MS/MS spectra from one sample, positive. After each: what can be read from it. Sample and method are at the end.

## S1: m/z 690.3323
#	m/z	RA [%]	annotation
1	55.0546	7	C4H7+
2	70.0652	9	C4H8N+
3	72.0809	100	C4H10N+
4	74.0602	18	C3H8NO+
5	84.0445	25	C4H6NO+
6	86.0965	21	C5H12N+
7	102.0552	10	C4H8NO2+
8	129.0662	12	C5H9N2O2+
9	132.1019	5	C6H14NO2+
10	171.0764	17	C7H11N2O3+
11	187.1083	11	C8H15N2O3+
12	189.0873	11	C7H13N2O4+
13	201.1234	7	C9H17N2O3+
14	217.0820	28	C8H13N2O5+
15	229.1190	11
16	294.1449	7	C14H20N3O4+
17	316.1511	10
18	445.1928	10
Annotation: C28H48N7O13+; most likely C28H47N7O13 as [M+H]+. No structure assigned. Confidence 0.98. Observed at 227 s.

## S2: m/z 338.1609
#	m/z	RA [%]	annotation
1	70.0653	4
2	123.0441	18	C7H7O2+
3	137.0600	14	C8H9O2+
4	147.0448	7	C9H7O2+
5	149.0600	13	C9H9O2+
6	161.0599	6	C10H9O2+
7	167.0703	6	C9H11O3+
8	175.0390	4	C10H7O3+
9	225.0914	8	C15H13O2+
10	239.1067	5	C16H15O2+ (CH9NO4 lost)
11	253.0864	6	C16H13O3+ (CH11NO3 lost)
12	257.0812	10	C15H13O4+ (C2H11NO2 lost)
13	267.1015	35	C17H15O3+ (H9NO3 lost)
14	285.1124	100	C17H17O4+ (2 H2O + NH3 lost)
15	303.1223	15	C17H19O5+ (H2O + NH3 lost)
Annotation: C17H24NO6+; most likely C17H20O6 as [M+NH4]+. No structure assigned. Confidence 0.96. Observed at 228 s.
Candidates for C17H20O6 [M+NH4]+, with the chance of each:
- OCc1cc(CO)c(O)c(Cc2cc(CO)cc(CO)c2O)c1 0.14
- COc1cc(Cc2cc(CO)c(O)c(CO)c2)cc(CO)c1O (in silico) 0.05
- something else 0.81

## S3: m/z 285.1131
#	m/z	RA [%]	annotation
1	86.0966	9
2	91.0542	9	C7H7+
3	106.0415	12	C7H6O+•
4	107.0493	11	C7H7O+
5	109.0647	9	C7H9O+
6	123.0445	54	C7H7O2+
7	147.0446	13	C9H7O2+
8	149.0602	23	C9H9O2+
9	161.0598	18	C10H9O2+
10	175.0394	9	C10H7O3+
11	202.1088	9
12	225.0914	22	C15H13O2+ (C2H4O2 lost)
13	235.0746	9
14	242.0564	9
15	253.0865	18	C16H13O3+ (CH4O lost)
16	257.0811	30	C15H13O4+ (C2H4 lost)
17	267.1021	36	C17H15O3+ (H2O lost)
18	285.1121	100	C17H17O4+ (precursor)
Annotation: The ion is best explained as C17H17O4+. Co-elutes with S2, which gives this ion as a fragment: possibly formed in the source. Observed at 229 s.

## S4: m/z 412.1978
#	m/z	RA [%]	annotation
1	70.0652	10
2	86.0966	9
3	103.0545	11	C8H7+
4	129.0698	11	C10H9+
5	131.0499	21	C9H7O+
6	137.0600	100	C8H9O2+
7	151.0757	9	C9H11O2+
8	163.0756	56	C10H11O2+
9	175.0759	48	C11H11O2+
10	177.0910	6	C11H13O2+
11	179.0708	23	C10H11O3+
12	185.0601	7	C12H9O2+
13	189.0905	8	C12H13O2+
14	205.0863	9	C12H13O3+
15	209.0809	8	C11H13O4+
16	235.0966	63	C13H15O4+
17	311.1278	9	C19H19O4+
18	329.1393	7	C19H21O5+ (CH9NO3 lost)
Annotation: C20H30NO8+; most likely C20H26O8 as [M+NH4]+. No structure assigned. Confidence 0.95. Observed at 231 s.

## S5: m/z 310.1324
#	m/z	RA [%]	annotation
1	67.0544	23	C5H7+
2	79.0543	23	C6H7+
3	81.0701	24	C6H9+
4	95.0860	33	C7H11+
5	107.0858	38	C8H11+
6	113.0965	20	C7H13O+
7	120.0115	36	C3H6NO2S+
8	132.0119	22	C4H6NO2S+
9	175.0792	41	C8H15O2S+
10	203.0735	21	C9H15O3S+
11	228.1053	58	C11H18NO2S+ (CH6O4 lost)
12	233.0811	47
13	256.0999	29	C12H18NO3S+ (3 H2O lost)
14	257.0819	32
15	274.1122	100	C12H20NO4S+ (2 H2O lost)
16	275.0920	48
17	293.1042	29
18	310.1325	85	C12H24NO6S+ (precursor)
Annotation: C12H24NO6S+; most likely C12H23NO6S as [M+H]+. No structure assigned. Likely class: Carboxylic acids and derivatives. Confidence 0.95. Observed at 232 s.

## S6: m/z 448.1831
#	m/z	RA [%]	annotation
1	57.0338	8	C3H5O+
2	69.0337	6	C4H5O+
3	70.0653	10
4	71.0493	66	C4H7O+
5	72.0810	29
6	74.0602	7
7	85.0286	72	C4H5O2+
8	86.0967	15
9	97.0286	18	C5H5O2+
10	105.0337	100	C7H5O+
11	107.0493	7	C7H7O+
12	123.0444	9	C7H7O2+
13	127.0393	8	C6H7O3+
14	129.0550	27	C6H9O3+
15	145.0500	12	C6H9O4+
16	147.0654	16	C6H11O4+
17	249.0764	10
18	267.0870	59	C13H15O6+
Annotation: Composition C19H30NO11+; not identified further. Confidence 0.99. Observed at 233 s.

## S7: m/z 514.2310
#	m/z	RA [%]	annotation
1	60.0446	5	C2H6NO+
2	70.0653	13	C4H8N+
3	72.0809	7	C4H10N+
4	86.0965	12	C5H12N+
5	87.0553	5	C3H7N2O+
6	120.0810	100	C8H10N+
7	166.0864	8	C9H12NO2+
8	167.0706	6	C9H11O3+
9	172.0759	6	C11H10NO+
10	217.0977	11	C12H13N2O2+
11	235.1078	7	C12H15N2O3+
12	253.1183	8	C12H17N2O4+
13	262.1186	18	C13H16N3O3+
14	349.1513	5	C16H21N4O5+
Annotation: C25H32N5O7+; most likely C25H31N5O7 as [M+H]+. No structure assigned. Confidence 0.99. Observed at 238 s.
Candidates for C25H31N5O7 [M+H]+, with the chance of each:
- NC(=O)CC(NC(=O)C(N)Cc1ccccc1)C(=O)NC(CO)C(=O)NC(Cc1ccccc1)C(=O)O (in silico) 0.23
- something else 0.77

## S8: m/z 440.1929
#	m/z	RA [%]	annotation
1	72.0809	19
2	79.0543	5	C6H7+
3	91.0543	6	C7H7+
4	107.0493	29	C7H7O+
5	119.0494	12	C8H7O+
6	123.0443	5	C7H7O2+
7	137.0599	6	C8H9O2+
8	147.0443	33	C9H7O2+
9	153.0550	5	C8H9O3+
10	161.0599	10	C10H9O2+
11	167.0706	100	C9H11O3+
12	175.0758	7	C11H11O2+
13	206.1182	35	C12H16NO2+
14	294.2182	17	C18H30O3+•
15	315.1228	6	C18H19O5+
16	339.1228	21	C20H19O5+
17	357.1342	6	C20H21O6+ (CH9NO3 lost)
18	375.1445	46	C20H23O7+ (CH7NO2 lost)
Annotation: Composition C21H30NO9+; not identified further. Confidence 1.00. Observed at 239 s.

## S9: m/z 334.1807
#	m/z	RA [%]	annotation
1	56.0499	73	C3H6N+
2	61.0109	40	C2H5S+
3	70.0653	8	C4H8N+
4	74.0602	11	C3H8NO+
5	86.0967	46	C5H12N+
6	97.0649	8	C6H9O+
7	104.0531	100	C4H10NS+
8	107.0494	12	C7H7O+
9	109.0652	9	C7H9O+
10	130.0688	47	C6H12NS+
11	132.1020	30	C6H14NO2+
12	157.0756	9	C10H9N2+
13	158.0614	12
14	175.0902	86	C7H15N2OS+
15	203.0855	79	C8H15N2O2S+
16	203.1407	30
17	281.1370	8
18	316.1673	12
Annotation: C14H28N3O4S+; most likely C14H27N3O4S as [M+H]+. No structure assigned. Confidence 0.98. Observed at 240 s.
Candidates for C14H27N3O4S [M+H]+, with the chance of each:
- Met-Ala-Leu, CSCCC(N)C(=O)NC(C)C(=O)NC(CC(C)C)C(=O)O 0.19
- Met-Ala-Ile, CCC(C)C(NC(=O)C(C)NC(=O)C(N)CCSC)C(=O)O 0.03
- something else 0.78

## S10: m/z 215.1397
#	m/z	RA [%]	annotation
1	55.0545	5	C4H7+
2	56.0498	31	C3H6N+
3	67.0544	19	C5H7+
4	69.0700	11	C5H9+
5	81.0699	6	C6H9+
6	91.0544	9	C7H7+
7	93.0701	7	C7H9+
8	95.0857	11	C7H11+
9	109.1015	29	C8H13+
10	119.0859	6	C9H11+ (CH8N2O3 lost)
11	136.1123	4	C9H14N+ (CH5NO3 lost)
12	137.0965	22	C9H13O+ (CH6N2O2 lost)
13	154.1230	100	C9H16NO+ (CH3NO2 lost)
14	172.1335	44	C9H18NO2+ (HNCO lost)
15	197.1293	4	C10H17N2O2+ (H2O lost)
Annotation: Composition C10H19N2O3+; not identified further. Confidence 1.00. Observed at 240 s.

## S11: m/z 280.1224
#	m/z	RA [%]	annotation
1	67.0544	5	C5H7+
2	69.0701	8	C5H9+
3	74.0060	31	C2H4NS+
4	86.0966	52	C5H12N+
5	87.0999	14
6	88.0395	7	C3H6NO2+
7	89.0058	5	C3H5OS+
8	93.0700	6	C7H9+
9	95.0857	30	C7H11+
10	120.0117	100	C3H6NO2S+
11	123.0804	5	C8H11O+
12	127.0579	6	C7H11S+
13	216.1055	12	C10H18NO2S+ (CH2O2 + H2O lost)
14	244.1005	23	C11H18NO3S+ (2 H2O lost)
15	245.0843	6	C11H17O4S+ (H2O + NH3 lost)
16	262.1110	20	C11H20NO4S+ (H2O lost)
17	263.0947	10	C11H19O5S+ (NH3 lost)
18	280.1224	17	C11H22NO5S+ (precursor)
Annotation: C11H22NO5S+; most likely C11H21NO5S as [M+H]+. No structure assigned. Confidence 0.96. Observed at 242 s.
Candidates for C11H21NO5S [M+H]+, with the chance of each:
- CCCCCC(O)C(SCC(N)C(=O)O)C(=O)O (in silico) 0.15
- something else 0.85

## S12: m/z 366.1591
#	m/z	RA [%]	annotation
1	67.0545	47	C5H7+
2	79.0543	35	C6H7+
3	91.0543	46	C7H7+
4	93.0702	33	C7H9+
5	97.0108	39	C5H5S+
6	107.0492	34	C7H7O+
7	133.1014	45	C10H13+
8	135.1170	35	C10H15+
9	137.0237	84	C7H5O3+
10	163.1118	50	C11H15O+
11	259.1004	33	C12H19O4S+
12	266.1210	44	C14H20NO2S+
13	284.1320	57	C14H22NO3S+ (CH6O4 lost)
14	302.1427	49	C14H24NO4S+ (CH2O2 + H2O lost)
15	312.1268	76	C15H22NO4S+ (3 H2O lost)
16	330.1368	36	C15H24NO5S+ (2 H2O lost)
17	348.1476	100	C15H26NO6S+ (H2O lost)
18	366.1582	70	C15H28NO7S+ (precursor)
Annotation: Formula C15H27NO7S ([M+H]+), rings plus double bonds: 3. No structure assigned. Observed at 243 s.

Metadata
Organism or sample type: Mus musculus
Acquired on: Q Exactive
Data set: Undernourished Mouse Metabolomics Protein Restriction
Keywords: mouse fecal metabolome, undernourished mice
